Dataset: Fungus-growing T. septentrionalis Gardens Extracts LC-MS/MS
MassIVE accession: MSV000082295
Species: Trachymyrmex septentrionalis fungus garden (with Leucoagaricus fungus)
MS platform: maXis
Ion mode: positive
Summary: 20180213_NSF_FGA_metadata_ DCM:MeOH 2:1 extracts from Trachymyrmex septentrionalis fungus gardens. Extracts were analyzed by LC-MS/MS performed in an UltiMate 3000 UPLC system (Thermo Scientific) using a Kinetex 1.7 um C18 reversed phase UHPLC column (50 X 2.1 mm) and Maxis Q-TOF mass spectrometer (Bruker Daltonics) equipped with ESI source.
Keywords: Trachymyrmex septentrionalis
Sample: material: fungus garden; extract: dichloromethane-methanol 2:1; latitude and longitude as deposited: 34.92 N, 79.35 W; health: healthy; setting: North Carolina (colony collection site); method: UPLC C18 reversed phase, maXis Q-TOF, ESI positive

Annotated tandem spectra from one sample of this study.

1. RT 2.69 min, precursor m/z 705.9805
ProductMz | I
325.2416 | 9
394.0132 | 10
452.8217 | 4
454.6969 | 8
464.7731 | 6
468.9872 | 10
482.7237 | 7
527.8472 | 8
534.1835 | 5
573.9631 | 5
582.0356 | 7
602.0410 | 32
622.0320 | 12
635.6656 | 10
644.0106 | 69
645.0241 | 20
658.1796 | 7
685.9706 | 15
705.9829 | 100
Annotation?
Ion C19H22FKNO20S2+; neutral C19H22FNO20S2, RDBE 9; structure open.
Peak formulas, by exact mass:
527.8472 C7H4FKNO19S2+
602.0410 C17H22FKNO19+
644.0106 C19H22FKO19S+•
685.9706 C19H21KNO20S2+
705.9829 C19H22FKNO20S2+ precursor

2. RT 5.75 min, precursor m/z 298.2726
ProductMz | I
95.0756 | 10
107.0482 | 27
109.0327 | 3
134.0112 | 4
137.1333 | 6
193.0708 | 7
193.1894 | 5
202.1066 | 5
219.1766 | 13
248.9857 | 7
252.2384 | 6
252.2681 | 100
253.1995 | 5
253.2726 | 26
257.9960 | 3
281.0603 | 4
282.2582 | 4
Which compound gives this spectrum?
The ion is C18H36NO2+.
Peak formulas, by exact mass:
107.0482 C7H7O+
137.1333 C10H17+
252.2681 C17H34N+

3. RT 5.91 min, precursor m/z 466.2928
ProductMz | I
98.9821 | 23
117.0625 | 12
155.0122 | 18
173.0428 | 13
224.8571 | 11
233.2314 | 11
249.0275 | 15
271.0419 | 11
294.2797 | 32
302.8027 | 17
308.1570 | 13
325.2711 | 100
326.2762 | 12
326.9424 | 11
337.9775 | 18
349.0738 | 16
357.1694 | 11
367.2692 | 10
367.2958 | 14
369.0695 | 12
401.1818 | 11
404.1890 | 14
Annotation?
lysophosphatidylethanolamine; LPE 17:1; C22H44NO7P; [M+H]+. The chain is known only by its carbons and double bonds.
Peak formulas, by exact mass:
294.2797 C19H36NO+
367.2958 C19H44O4P+

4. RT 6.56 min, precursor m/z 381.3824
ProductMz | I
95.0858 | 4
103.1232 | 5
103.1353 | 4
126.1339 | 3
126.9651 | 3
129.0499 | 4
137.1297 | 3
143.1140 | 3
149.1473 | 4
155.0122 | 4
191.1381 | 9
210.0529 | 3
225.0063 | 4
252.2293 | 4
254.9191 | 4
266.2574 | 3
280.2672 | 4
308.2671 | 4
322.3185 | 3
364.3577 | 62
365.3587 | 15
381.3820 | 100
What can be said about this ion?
C24H49N2O+; most likely C24H48N2O as [M+H]+. No structure assigned. Class: Fatty Acyls.
Peak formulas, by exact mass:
95.0858 C7H11+
103.1232 C5H15N2+
364.3577 C24H46NO+
381.3820 C24H49N2O+ precursor

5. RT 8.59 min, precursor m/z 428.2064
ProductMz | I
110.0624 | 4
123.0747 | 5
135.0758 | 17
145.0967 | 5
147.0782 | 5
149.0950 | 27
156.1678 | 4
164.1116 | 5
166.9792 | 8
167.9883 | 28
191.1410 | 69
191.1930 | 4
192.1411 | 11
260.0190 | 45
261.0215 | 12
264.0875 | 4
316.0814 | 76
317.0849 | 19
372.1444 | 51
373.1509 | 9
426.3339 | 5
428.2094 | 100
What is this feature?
C25H34NOS2+; most likely C25H33NOS2 as [M+H]+. No structure assigned. Class: Benzothiazoles.
Peak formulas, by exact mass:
149.0950 C10H13O+
164.1116 C7H18NOS+
192.1411 C9H22NOS+
260.0190 C13H10NOS2+
264.0875 C14H18NS2+
316.0814 C17H18NOS2+
372.1444 C21H26NOS2+
373.1509 C21H27NOS2+•
428.2094 C25H34NOS2+ precursor

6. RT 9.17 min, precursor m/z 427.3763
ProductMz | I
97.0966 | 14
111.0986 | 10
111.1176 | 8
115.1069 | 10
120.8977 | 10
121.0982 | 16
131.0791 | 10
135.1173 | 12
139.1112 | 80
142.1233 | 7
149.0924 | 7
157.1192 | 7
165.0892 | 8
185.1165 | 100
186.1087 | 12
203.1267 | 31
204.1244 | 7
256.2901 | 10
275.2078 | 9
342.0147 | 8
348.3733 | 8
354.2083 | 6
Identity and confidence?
C26H51O4+; most likely C26H50O4 as [M+H]+. No structure assigned. Class: Fatty Acyls.
Ranked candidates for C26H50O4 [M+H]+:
Dioctyl sebacate, CCCCCCCCOC(=O)CCCCCCCCC(=O)OCCCCCCCC 6%
bis (2ethylhexyl) sebacate, CCCCC(CC)COC(=O)CCCCCCCCC(=O)OCC(CC)CCCC 4%
other 90%
Peak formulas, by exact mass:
111.1176 C8H15+
135.1173 C10H15+
139.1112 C9H15O+
185.1165 C10H17O3+
203.1267 C10H19O4+

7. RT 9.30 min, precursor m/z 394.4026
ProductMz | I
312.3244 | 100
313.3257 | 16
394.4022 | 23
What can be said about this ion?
C26H52NO+; most likely C26H51NO as [M+H]+. No structure assigned. Class: Fatty Acyls.
Ranked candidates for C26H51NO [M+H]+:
CCCCCCCCCCCCCCCCCCCC(=O)NC1CCCCC1 (in silico) 17%
other 83%
Peak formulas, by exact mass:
312.3244 C20H42NO+
394.4022 C26H52NO+ precursor
